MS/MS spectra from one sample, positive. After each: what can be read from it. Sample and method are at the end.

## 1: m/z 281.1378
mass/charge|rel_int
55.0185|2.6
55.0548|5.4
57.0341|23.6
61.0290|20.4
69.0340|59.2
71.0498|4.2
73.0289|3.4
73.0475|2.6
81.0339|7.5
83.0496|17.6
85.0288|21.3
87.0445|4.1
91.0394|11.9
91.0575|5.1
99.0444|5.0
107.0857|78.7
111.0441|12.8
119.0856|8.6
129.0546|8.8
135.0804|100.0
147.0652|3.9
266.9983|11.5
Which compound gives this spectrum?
Main product ions: 135.0804 C9H11O+, 107.0857 C8H11+, 69.0340 C4H5O+, 57.0341 C3H5O+. The ion is C15H21O5+. Confidence 1.00. It comes off at 291 s.
Structure candidates for C15H22O6 [M+H-H2O]+, most likely first: Cc1ccc(C2OC(CO)C(O)C(C(O)CO)O2)cc1C (27%); Cc1ccc(C2OCC(O)C(C(O)C(O)CO)O2)cc1C (9%); Cc1ccc(C2OCC(O)C(C(O)C(O)CO)O2)c(C)c1 (7%); something else (57%)

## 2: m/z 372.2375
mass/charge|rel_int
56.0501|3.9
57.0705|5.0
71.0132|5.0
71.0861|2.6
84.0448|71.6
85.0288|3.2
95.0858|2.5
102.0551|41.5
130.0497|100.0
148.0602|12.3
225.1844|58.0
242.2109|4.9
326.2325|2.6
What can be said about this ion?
Peaks explained: 225.1844 C14H25O2+, 148.0602 C5H10NO4+, 130.0497 C5H8NO3+, 102.0551 C4H8NO2+, 84.0448 C4H6NO+, 57.0705 C4H9+. Likely formula C19H33NO6 ([M+H]+, ion C19H34NO6+). Confidence 0.99. It comes off at 307 s.
Structure candidates for C19H33NO6 [M+H]+, most likely first: CCCCCCCCCCCC(=O)CC(=O)NC(CCC(=O)O)C(=O)O (in silico) (11%); CCCCCCCCCCCCC(=O)C(=O)NC(CCC(=O)O)C(=O)O (in silico) (4%); something else (85%)

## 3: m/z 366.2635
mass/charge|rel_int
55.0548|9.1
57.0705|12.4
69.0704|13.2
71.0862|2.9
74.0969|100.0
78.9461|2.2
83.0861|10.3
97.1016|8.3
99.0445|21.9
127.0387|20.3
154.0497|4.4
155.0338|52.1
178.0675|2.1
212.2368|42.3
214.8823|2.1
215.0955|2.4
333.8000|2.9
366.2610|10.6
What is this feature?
Fragments: 212.2368 C14H30N+, 155.0338 C7H7O4+, 74.0969 C4H12N+. The ion is C21H36NO4+. Confidence 0.94. It comes off at 333 s.

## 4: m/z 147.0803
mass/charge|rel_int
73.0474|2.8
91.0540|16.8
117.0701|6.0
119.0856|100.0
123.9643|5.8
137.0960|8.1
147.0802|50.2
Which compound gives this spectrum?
Fragment formulas: 119.0856 C9H11+, 117.0701 C9H9+, 91.0540 C7H7+. The ion is C10H11O+. Confidence 1.00. It comes off at 322 s.

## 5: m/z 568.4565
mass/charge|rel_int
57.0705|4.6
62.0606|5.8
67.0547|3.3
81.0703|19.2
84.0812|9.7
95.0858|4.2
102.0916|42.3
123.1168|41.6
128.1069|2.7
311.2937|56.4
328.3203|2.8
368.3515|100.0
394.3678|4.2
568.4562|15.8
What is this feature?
Peaks explained: 368.3515 C23H46NO2+, 311.2937 C20H39O2+. The ion is C33H62NO6+. Confidence 0.99. It comes off at 332 s.

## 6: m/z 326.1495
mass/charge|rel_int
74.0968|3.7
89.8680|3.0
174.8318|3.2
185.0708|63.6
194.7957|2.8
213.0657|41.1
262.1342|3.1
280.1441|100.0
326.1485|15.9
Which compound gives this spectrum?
Fragments: 280.1441 C17H18N3O+, 185.0708 C11H9N2O+. Likely formula C18H19N3O3 ([M+H]+, ion C18H20N3O3+). Confidence 0.99. It comes off at 302 s.
Structure candidates for C18H19N3O3 [M+H]+, most likely first: CCC(C)C(NC(=O)c1cc2c(cn1)[nH]c1ccccc12)C(=O)O (5%); CC(C)CC(NC(=O)c1nccc2c1[nH]c1ccccc12)C(=O)O (in silico) (4%); CC(C)CC(NC(=O)c1cc2c(cn1)[nH]c1ccccc12)C(=O)O (3%); something else (88%)

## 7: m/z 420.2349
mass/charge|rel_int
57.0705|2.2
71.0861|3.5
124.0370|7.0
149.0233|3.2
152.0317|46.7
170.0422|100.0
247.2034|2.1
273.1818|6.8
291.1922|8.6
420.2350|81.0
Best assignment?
Fragments: 170.0422 C5H9NNaO4+, 152.0317 C5H7NNaO3+. Likely formula C21H35NO6 ([M+Na]+, ion C21H35NNaO6+). Likely class: Carboxylic acids and derivatives. Confidence 0.98. It comes off at 319 s.

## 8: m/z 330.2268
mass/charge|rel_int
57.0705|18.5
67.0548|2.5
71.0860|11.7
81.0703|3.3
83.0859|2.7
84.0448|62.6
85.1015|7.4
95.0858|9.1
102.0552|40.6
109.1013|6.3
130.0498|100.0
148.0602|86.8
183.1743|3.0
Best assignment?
Main product ions: 148.0602 C5H10NO4+, 130.0498 C5H8NO3+, 84.0448 C4H6NO+. C17H31NO5, seen as [M+H]+. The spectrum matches glutamate dodecanoic acid, C(C)CCCCCCCCCC(=O)NC(CCC(=O)O)C(=O)O (MSI level 2). Chain, branch and double-bond positions are not determined. It comes off at 295 s.

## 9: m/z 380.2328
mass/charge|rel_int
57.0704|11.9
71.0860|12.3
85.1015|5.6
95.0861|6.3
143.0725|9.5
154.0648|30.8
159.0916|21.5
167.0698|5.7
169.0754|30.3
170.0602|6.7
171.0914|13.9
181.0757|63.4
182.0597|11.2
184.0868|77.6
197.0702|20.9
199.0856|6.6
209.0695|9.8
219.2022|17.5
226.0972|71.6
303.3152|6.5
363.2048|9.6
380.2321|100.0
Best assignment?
Tentative composition C23H30N3O2+. Confidence 0.63. It comes off at 313 s.

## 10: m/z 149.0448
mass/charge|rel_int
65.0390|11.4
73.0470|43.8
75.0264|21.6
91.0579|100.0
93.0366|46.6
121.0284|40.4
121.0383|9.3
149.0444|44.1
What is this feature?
No annotation. It comes off at 298 s.

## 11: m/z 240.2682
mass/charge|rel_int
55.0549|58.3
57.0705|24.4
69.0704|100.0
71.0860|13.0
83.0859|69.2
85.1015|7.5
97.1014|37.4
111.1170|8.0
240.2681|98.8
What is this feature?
Fragment formulas: 97.1014 C7H13+, 83.0859 C6H11+, 69.0704 C5H9+, 55.0549 C4H7+. The ion is C16H34N+. Confidence 1.00. It comes off at 297 s.

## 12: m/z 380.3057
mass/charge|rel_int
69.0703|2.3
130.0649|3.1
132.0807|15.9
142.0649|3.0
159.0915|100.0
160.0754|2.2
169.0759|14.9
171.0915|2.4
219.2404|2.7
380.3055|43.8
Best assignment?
Assigned ions: 169.0759 C11H9N2+, 159.0915 C10H11N2+, 132.0807 C9H10N+. Ion C25H38N3+; neutral C25H37N3, RDBE 9; structure open. It comes off at 302 s.

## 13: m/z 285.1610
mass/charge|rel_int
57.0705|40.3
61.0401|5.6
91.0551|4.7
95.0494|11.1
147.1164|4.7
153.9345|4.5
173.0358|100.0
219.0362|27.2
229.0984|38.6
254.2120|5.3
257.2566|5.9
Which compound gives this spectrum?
Fragments: 173.0358 C7H10O3P+, 57.0705 C4H9+. Likely formula C15H25O3P ([M+H]+, ion C15H26O3P+). Likely class: Benzene and substituted derivatives. Confidence 0.95. It comes off at 330 s.
Structure candidates for C15H25O3P [M+H]+, most likely first: (2,4-ditert-butylphenoxy)-methylphosphinic acid, CC(C)(C)c1ccc(OP(C)(=O)O)c(C(C)(C)C)c1 (32%); (2,4-ditert-butylphenyl) methyl hydrogen phosphite, COP(O)Oc1ccc(C(C)(C)C)cc1C(C)(C)C (18%); something else (50%)

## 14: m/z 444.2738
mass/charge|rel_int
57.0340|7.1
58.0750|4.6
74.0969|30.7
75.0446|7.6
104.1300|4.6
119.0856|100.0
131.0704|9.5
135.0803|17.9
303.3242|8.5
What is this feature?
Fragments: 135.0803 C9H11O+, 119.0856 C9H11+, 74.0969 C4H12N+. Level 4: C26H38NO5+. It comes off at 327 s.

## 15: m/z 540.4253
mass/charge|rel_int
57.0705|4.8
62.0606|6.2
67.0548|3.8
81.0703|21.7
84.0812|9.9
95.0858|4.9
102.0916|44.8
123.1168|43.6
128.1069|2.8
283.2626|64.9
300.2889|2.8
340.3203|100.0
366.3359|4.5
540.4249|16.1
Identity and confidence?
Assigned ions: 340.3203 C21H42NO2+, 283.2626 C18H35O2+, 102.0916 C5H12NO+. The ion is C31H58NO6+. Confidence 0.99. It comes off at 321 s.

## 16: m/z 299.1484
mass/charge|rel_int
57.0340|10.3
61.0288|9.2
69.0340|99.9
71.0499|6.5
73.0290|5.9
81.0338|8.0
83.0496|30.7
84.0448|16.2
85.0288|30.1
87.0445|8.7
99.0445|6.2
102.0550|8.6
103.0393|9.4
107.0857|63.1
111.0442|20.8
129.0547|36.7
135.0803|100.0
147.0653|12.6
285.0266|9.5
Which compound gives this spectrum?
Assigned ions: 135.0803 C9H11O+, 129.0547 C6H9O3+, 107.0857 C8H11+, 69.0340 C4H5O+. Likely formula C15H22O6 ([M+H]+, ion C15H23O6+). Confidence 0.98. It comes off at 293 s.
Structure candidates for C15H22O6 [M+H]+, most likely first: Cc1ccc(C2OCC(O)C(C(O)C(O)CO)O2)cc1C (14%); Cc1ccc(C2OC(CO)C(O)C(C(O)CO)O2)cc1C (11%); Cc1ccc(C2OCC(O)C(C(O)C(O)CO)O2)c(C)c1 (5%); something else (70%)

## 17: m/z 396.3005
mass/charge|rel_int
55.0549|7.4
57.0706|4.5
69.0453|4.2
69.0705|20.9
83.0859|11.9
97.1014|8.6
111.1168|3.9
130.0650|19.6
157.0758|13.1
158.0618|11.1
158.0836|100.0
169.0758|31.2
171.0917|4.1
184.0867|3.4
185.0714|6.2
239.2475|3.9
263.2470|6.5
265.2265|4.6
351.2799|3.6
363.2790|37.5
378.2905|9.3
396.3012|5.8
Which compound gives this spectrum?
Assigned ions: 169.0758 C11H9N2+, 130.0650 C9H8N+, 69.0705 C5H9+. Formula only (level 4): C25H37N3O, [M+H]+. It comes off at 304 s.

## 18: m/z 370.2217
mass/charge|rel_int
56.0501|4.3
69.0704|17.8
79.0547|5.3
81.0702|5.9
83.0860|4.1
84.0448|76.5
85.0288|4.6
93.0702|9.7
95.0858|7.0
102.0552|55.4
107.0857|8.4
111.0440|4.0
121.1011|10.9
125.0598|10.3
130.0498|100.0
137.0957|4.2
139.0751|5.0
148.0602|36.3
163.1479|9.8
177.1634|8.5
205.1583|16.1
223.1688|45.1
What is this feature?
Main product ions: 130.0498 C5H8NO3+, 102.0552 C4H8NO2+, 84.0448 C4H6NO+. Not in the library, but it fragments like FA 14:2;O amide of homoserine offset by +27.9949 = +CO. (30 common, 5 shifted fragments) Ion C19H32NO6+, neutral C19H31NO6. The formula is firmer than the structure. It comes off at 287 s.

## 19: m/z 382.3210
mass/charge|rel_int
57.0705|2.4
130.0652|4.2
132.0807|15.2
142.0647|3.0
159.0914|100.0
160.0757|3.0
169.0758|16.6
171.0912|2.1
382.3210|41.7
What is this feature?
Ion C25H40N3+; neutral C25H39N3, RDBE 8; structure open. It comes off at 316 s.

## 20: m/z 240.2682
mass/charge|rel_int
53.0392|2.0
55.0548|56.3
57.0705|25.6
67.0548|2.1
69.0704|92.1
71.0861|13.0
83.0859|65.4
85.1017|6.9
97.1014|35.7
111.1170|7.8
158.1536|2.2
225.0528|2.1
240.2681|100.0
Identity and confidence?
Peaks explained: 83.0859 C6H11+, 69.0704 C5H9+. The ion is C16H34N+. Confidence 1.00. It comes off at 319 s.

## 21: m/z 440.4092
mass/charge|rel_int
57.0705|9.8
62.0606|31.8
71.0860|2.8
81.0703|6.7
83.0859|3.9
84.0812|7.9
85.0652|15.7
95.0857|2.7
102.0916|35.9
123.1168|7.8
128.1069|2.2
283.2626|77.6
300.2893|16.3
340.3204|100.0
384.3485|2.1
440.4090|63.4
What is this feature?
Main product ions: 340.3204 C21H42NO2+, 283.2626 C18H35O2+, 102.0916 C5H12NO+, 62.0606 C2H8NO+. Likely formula C27H53NO3 ([M+H]+, ion C27H54NO3+). Confidence 0.98. It comes off at 313 s.
Structure candidates for C27H53NO3 [M+H]+, most likely first: CCCCCCCCCCCCCCCC(=O)OCCN1C(C)(C)CC(O)CC1(C)C (in silico) (20%); something else (80%)

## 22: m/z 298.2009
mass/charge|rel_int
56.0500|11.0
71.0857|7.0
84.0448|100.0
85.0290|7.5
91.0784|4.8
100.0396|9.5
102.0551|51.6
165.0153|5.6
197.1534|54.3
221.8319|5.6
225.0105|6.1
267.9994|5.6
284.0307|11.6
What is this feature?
Fragments: 197.1534 C12H21O2+, 84.0448 C4H6NO+. The ion is C16H28NO4+. Confidence 1.00. It comes off at 299 s.

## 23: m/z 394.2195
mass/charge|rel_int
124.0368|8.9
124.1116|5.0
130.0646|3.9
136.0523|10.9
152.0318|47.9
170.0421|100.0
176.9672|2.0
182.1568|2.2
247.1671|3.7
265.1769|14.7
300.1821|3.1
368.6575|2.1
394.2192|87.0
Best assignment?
Assigned ions: 265.1769 C14H26NaO3+, 170.0421 C5H9NNaO4+, 152.0318 C5H7NNaO3+, 124.0368 C4H7NNaO2+. Likely formula C19H33NO6 ([M+Na]+, ion C19H33NNaO6+). Confidence 1.00. It comes off at 308 s.

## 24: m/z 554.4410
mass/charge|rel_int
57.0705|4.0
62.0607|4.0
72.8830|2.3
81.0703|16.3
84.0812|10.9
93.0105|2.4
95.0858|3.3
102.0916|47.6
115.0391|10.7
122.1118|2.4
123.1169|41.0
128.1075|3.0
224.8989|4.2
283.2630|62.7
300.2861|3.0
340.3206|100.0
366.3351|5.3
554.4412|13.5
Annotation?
Main product ions: 340.3206 C21H42NO2+, 283.2630 C18H35O2+, 102.0916 C5H12NO+. The ion is C32H60NO6+. Confidence 0.96. It comes off at 331 s.

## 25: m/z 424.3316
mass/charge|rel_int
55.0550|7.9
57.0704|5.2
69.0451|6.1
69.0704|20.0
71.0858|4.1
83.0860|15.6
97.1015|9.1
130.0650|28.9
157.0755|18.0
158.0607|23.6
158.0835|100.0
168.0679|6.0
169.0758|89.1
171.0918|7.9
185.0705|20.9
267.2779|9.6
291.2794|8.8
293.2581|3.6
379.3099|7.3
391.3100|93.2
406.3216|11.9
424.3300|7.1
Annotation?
Peaks explained: 185.0705 C11H9N2O+, 169.0758 C11H9N2+, 158.0607 C10H8NO+, 157.0755 C10H9N2+, 130.0650 C9H8N+, 69.0704 C5H9+. Tentative composition C27H42N3O+. Confidence 0.51. It comes off at 332 s.

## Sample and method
The study covers: Pseudomonas fluorescens CHA0, Pseudomonas donghuensis, Pseudomonas chlororaphis
MS platform: Q Exactive HF
Preparation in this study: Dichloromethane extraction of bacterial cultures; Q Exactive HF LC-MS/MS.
Extract: dichloromethane
Study: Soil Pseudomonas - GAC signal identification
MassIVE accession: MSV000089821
